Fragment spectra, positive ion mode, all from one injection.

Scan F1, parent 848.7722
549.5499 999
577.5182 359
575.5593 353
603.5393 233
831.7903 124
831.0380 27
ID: Ion formula C53H102NO6+; adduct and structure open. Estimated probability 0.94. Retention 1662 s.

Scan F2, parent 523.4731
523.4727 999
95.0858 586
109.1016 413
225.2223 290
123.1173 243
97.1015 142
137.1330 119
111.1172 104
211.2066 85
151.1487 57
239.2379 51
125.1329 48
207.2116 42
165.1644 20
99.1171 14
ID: Ion formula C33H63O4+; adduct and structure open. Estimated probability 0.96. Retention 1665 s.

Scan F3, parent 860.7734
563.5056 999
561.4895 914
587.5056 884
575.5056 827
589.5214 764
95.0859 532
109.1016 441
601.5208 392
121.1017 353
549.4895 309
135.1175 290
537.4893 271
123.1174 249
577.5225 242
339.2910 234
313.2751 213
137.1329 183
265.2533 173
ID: Level 3: TG 51:3 | C54H98O6 | [M+NH4]+. Retention 1660 s.

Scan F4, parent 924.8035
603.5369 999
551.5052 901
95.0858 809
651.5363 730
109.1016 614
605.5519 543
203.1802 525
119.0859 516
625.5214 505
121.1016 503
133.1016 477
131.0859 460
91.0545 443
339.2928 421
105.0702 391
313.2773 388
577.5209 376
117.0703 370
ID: Ion formula C59H106NO6+; adduct and structure open. Estimated probability 1.00. Retention 1666 s.

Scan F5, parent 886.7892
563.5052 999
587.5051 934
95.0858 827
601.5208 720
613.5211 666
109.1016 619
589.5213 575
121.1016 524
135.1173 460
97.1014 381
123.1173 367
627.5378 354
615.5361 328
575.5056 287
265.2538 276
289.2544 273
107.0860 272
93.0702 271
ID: Level 3: TG 53:4 | C56H100O6 | [M+NH4]+. Retention 1661 s.

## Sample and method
Sample origin: Homo sapiens
Acquired on: LTQ Orbitrap Velos
Preparation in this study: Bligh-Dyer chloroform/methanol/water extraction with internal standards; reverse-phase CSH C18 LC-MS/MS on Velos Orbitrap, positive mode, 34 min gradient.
Treatment: SARS-CoV-2 infection (USA-WA1/2020)
Strain: HEK293T-ACE2
Material: cells
Time: 24 h
Title: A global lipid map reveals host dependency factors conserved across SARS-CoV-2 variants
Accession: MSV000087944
